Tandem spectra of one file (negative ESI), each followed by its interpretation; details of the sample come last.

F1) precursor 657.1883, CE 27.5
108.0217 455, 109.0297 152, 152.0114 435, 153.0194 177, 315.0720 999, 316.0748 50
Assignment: No confident match or formula.

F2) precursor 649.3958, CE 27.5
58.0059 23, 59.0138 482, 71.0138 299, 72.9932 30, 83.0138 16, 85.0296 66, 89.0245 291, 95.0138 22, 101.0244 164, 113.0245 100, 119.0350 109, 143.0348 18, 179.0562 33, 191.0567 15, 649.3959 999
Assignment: Ion C36H57O10-, likely [M-H]- of C36H58O10; structure open. Estimated probability 0.96.
Fragment ions: 59.0138: C2H3O2- | 71.0138: C3H3O2- | 72.9932: C2HO3- | 85.0296: C4H5O2- | 89.0245: C3H5O3- | 95.0138: C5H3O2- | 101.0244: C4H5O3- | 113.0245: C5H5O3- | 119.0350: C4H7O4- | 179.0562: C6H11O6- | 649.3959: C36H57O10- (precursor)

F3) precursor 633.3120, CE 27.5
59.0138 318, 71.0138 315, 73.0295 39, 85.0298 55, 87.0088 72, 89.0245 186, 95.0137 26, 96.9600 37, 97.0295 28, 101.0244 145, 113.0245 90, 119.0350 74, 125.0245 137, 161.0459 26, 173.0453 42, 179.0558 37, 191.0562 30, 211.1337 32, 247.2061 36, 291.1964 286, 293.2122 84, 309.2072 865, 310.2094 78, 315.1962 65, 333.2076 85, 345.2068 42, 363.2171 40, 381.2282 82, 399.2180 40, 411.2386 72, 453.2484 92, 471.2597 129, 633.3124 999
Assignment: Ion C30H49O14-, likely [M-H]- of C30H50O14; structure open. Estimated probability 0.95.
Fragment ions: 59.0138: C2H3O2- | 71.0138: C3H3O2- | 73.0295: C3H5O2- | 85.0298: C4H5O2- | 87.0088: C3H3O3- | 89.0245: C3H5O3- | 101.0244: C4H5O3- | 113.0245: C5H5O3- | 119.0350: C4H7O4- | 125.0245: C6H5O3- | 173.0453: C7H9O5- | 179.0558: C6H11O6- | 293.2122: C18H29O3- | 309.2072: C18H29O4- | 333.2076: C20H29O4- | 381.2282: C21H33O6- | 633.3124: C30H49O14- (precursor)

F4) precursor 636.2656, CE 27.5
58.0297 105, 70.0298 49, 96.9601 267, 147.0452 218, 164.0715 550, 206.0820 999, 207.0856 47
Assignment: Unknown.

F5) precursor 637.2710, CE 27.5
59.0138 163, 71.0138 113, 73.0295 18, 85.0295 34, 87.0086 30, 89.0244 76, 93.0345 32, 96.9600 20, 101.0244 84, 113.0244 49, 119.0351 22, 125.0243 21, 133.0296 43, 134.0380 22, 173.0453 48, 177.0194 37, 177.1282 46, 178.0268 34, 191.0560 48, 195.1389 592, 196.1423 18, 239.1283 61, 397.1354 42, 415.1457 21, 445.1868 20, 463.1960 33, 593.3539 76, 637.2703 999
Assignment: Ion C28H45O16-, likely [M-H]- of C28H46O16; structure open. Estimated probability 0.93.
Fragment ions: 59.0138: C2H3O2- | 71.0138: C3H3O2- | 85.0295: C4H5O2- | 87.0086: C3H3O3- | 89.0244: C3H5O3- | 93.0345: C6H5O- | 101.0244: C4H5O3- | 113.0244: C5H5O3- | 133.0296: C8H5O2- | 173.0453: C7H9O5- | 177.0194: C9H5O4- | 177.1282: C12H17O- | 191.0560: C7H11O6- | 195.1389: C12H19O2- | 397.1354: C15H25O12- | 637.2703: C28H45O16- (precursor)

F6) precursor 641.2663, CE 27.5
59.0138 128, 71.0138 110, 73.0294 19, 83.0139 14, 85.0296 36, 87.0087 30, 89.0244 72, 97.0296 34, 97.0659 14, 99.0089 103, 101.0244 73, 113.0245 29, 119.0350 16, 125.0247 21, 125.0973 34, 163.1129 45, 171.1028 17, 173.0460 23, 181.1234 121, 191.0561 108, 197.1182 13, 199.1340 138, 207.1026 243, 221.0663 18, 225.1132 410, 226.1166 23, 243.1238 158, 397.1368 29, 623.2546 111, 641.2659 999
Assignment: Ion C27H45O17-, likely [M-H]- of C27H46O17; structure open. Estimated probability 0.98.
Fragment ions: 59.0138: C2H3O2- | 71.0138: C3H3O2- | 73.0294: C3H5O2- | 85.0296: C4H5O2- | 87.0087: C3H3O3- | 89.0244: C3H5O3- | 97.0296: C5H5O2- | 99.0089: C4H3O3- | 101.0244: C4H5O3- | 113.0245: C5H5O3- | 125.0247: C6H5O3- | 125.0973: C8H13O- | 163.1129: C11H15O- | 171.1028: C9H15O3- | 173.0460: C7H9O5- | 181.1234: C11H17O2- | 191.0561: C7H11O6- | 199.1340: C11H19O3- | 207.1026: C12H15O3- | 225.1132: C12H17O4- | 243.1238: C12H19O5- | 397.1368: C15H25O12- | 641.2659: C27H45O17- (precursor)

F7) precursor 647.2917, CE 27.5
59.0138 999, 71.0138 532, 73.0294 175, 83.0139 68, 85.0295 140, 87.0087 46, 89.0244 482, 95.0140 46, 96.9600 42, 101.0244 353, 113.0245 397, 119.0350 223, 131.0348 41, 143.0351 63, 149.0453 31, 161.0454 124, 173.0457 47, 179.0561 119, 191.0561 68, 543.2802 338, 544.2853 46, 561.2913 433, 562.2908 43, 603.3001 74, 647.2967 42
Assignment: Ion C30H47O15-, likely [M-H]- of C30H48O15; structure open. Estimated probability 0.92.
Fragment ions: 59.0138: C2H3O2- | 71.0138: C3H3O2- | 73.0294: C3H5O2- | 83.0139: C4H3O2- | 85.0295: C4H5O2- | 87.0087: C3H3O3- | 89.0244: C3H5O3- | 95.0140: C5H3O2- | 101.0244: C4H5O3- | 113.0245: C5H5O3- | 119.0350: C4H7O4- | 131.0348: C5H7O4- | 143.0351: C6H7O4- | 161.0454: C6H9O5- | 173.0457: C7H9O5- | 179.0561: C6H11O6- | 191.0561: C7H11O6- | 647.2967: C30H47O15- (precursor)

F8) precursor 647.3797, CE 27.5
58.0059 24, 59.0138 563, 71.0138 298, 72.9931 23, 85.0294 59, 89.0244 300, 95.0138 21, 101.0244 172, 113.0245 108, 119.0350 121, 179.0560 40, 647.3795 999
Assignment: Ion C36H55O10-, likely [M-H]- of C36H56O10; structure open. Estimated probability 0.94.
Fragment ions: 59.0138: C2H3O2- | 71.0138: C3H3O2- | 72.9931: C2HO3- | 85.0294: C4H5O2- | 89.0244: C3H5O3- | 101.0244: C4H5O3- | 113.0245: C5H5O3- | 119.0350: C4H7O4- | 179.0560: C6H11O6- | 647.3795: C36H55O10- (precursor)

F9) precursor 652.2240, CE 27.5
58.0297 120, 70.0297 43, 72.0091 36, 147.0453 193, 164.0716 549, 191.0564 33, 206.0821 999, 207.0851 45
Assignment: No annotation.

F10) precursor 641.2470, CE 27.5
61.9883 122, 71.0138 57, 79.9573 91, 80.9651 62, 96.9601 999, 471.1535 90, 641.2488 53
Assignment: No annotation.

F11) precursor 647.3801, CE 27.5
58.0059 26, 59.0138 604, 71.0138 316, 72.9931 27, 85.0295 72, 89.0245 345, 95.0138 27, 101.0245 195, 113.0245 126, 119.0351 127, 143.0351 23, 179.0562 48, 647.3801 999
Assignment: Ion C36H55O10-, likely [M-H]- of C36H56O10; structure open. Estimated probability 0.94.
Fragment ions: 59.0138: C2H3O2- | 71.0138: C3H3O2- | 72.9931: C2HO3- | 85.0295: C4H5O2- | 89.0245: C3H5O3- | 95.0138: C5H3O2- | 101.0245: C4H5O3- | 113.0245: C5H5O3- | 119.0351: C4H7O4- | 179.0562: C6H11O6- | 647.3801: C36H55O10- (precursor)

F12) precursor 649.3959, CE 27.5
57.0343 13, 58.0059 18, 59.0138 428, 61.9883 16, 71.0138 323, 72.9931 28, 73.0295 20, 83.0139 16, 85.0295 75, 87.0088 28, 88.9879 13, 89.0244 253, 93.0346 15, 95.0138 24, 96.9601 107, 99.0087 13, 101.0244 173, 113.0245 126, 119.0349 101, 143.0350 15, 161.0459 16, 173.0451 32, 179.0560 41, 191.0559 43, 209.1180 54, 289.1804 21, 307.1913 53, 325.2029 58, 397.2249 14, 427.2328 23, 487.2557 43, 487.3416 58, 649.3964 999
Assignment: Ion C36H57O10-, likely [M-H]- of C36H58O10; structure open. Estimated probability 0.94.
Fragment ions: 59.0138: C2H3O2- | 71.0138: C3H3O2- | 72.9931: C2HO3- | 73.0295: C3H5O2- | 85.0295: C4H5O2- | 87.0088: C3H3O3- | 89.0244: C3H5O3- | 95.0138: C5H3O2- | 101.0244: C4H5O3- | 113.0245: C5H5O3- | 119.0349: C4H7O4- | 173.0451: C7H9O5- | 179.0560: C6H11O6- | 191.0559: C7H11O6- | 325.2029: C18H29O5- | 487.2557: C24H39O10- (C12H18 lost) | 649.3964: C36H57O10- (precursor)

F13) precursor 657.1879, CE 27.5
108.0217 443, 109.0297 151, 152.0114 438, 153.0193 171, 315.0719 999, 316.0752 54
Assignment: Formula C28H28F2N8O9 ([M-H]-), rings plus double bonds: 18. No structure assigned.
Fragment ions: 109.0297: C6H5O2- | 153.0193: C7H5O4-

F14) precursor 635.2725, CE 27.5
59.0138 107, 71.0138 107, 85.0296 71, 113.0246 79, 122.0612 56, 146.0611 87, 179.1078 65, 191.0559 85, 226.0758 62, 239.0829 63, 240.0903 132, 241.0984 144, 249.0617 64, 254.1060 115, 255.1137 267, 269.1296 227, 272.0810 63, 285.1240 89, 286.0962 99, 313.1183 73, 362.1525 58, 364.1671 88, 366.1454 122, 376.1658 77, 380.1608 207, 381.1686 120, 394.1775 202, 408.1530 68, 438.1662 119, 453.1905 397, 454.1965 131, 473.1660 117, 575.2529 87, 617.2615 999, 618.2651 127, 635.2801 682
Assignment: No confident match or formula.

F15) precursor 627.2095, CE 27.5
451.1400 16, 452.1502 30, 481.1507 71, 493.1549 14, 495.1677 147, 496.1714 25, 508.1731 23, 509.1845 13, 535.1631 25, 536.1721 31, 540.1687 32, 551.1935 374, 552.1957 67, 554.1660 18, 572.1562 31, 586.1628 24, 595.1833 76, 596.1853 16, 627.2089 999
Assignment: Unknown.

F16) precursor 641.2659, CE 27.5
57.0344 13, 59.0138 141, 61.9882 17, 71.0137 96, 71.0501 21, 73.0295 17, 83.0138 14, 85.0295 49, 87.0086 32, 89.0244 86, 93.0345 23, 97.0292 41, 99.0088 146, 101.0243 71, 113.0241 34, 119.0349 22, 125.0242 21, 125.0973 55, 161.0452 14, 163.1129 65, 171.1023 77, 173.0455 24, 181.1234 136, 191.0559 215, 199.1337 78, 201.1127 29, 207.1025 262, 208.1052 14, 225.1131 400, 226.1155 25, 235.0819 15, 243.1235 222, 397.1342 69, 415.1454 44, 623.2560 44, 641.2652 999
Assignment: Ion C27H45O17-, likely [M-H]- of C27H46O17; structure open. Estimated probability 0.97.
Fragment ions: 59.0138: C2H3O2- | 71.0137: C3H3O2- | 71.0501: C4H7O- | 73.0295: C3H5O2- | 85.0295: C4H5O2- | 87.0086: C3H3O3- | 89.0244: C3H5O3- | 93.0345: C6H5O- | 97.0292: C5H5O2- | 99.0088: C4H3O3- | 101.0243: C4H5O3- | 113.0241: C5H5O3- | 119.0349: C4H7O4- | 125.0242: C6H5O3- | 125.0973: C8H13O- | 163.1129: C11H15O- | 171.1023: C9H15O3- | 173.0455: C7H9O5- | 181.1234: C11H17O2- | 191.0559: C7H11O6- | 199.1337: C11H19O3- | 207.1025: C12H15O3- | 225.1131: C12H17O4- | 623.2560: C27H43O16- (H2O lost) | 641.2652: C27H45O17- (precursor)

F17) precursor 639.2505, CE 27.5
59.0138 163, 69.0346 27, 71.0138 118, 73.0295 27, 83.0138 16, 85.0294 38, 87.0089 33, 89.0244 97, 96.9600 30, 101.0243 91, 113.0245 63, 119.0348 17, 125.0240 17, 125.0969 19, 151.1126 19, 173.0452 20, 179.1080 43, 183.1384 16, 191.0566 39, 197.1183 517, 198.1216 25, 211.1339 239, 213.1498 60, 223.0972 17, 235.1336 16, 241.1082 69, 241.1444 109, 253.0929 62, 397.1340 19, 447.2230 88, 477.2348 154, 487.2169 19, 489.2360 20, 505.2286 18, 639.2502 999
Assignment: Ion C27H43O17-, likely [M-H]- of C27H44O17; structure open. Estimated probability 0.90.
Fragment ions: 59.0138: C2H3O2- | 69.0346: C4H5O- | 71.0138: C3H3O2- | 73.0295: C3H5O2- | 85.0294: C4H5O2- | 87.0089: C3H3O3- | 89.0244: C3H5O3- | 101.0243: C4H5O3- | 113.0245: C5H5O3- | 179.1080: C11H15O2- | 191.0566: C7H11O6- | 197.1183: C11H17O3- | 211.1339: C12H19O3- | 213.1498: C12H21O3- | 241.1082: C12H17O5- | 241.1444: C13H21O4- | 253.0929: C9H17O8- | 477.2348: C22H37O11- (C5H6O6 lost) | 639.2502: C27H43O17- (precursor)

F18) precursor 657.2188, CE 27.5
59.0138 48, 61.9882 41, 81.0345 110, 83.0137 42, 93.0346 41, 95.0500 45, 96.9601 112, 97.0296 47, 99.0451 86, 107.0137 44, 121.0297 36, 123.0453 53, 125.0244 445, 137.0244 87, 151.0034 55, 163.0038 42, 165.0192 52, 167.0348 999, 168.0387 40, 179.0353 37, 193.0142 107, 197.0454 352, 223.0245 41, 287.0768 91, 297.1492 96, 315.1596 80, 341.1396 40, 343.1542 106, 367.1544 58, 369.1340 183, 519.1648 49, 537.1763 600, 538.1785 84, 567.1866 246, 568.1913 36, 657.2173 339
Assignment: Ion C33H37O14-, likely [M-H]- of C33H38O14; structure open. Estimated probability 0.99.
Fragment ions: 59.0138: C2H3O2- | 81.0345: C5H5O- | 83.0137: C4H3O2- | 93.0346: C6H5O- | 95.0500: C6H7O- | 97.0296: C5H5O2- | 99.0451: C5H7O2- | 123.0453: C7H7O2- | 125.0244: C6H5O3- | 137.0244: C7H5O3- | 165.0192: C8H5O4- | 167.0348: C8H7O4- | 193.0142: C9H5O5- | 197.0454: C9H9O5- | 341.1396: C20H21O5- | 657.2173: C33H37O14- (precursor)

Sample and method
Source given for the study: Broussonetia papyrifera
Acquired on: Q Exactive
Study: Reference metabolome of Broussonetia papyrifera, several tissues, redundant spectra removed
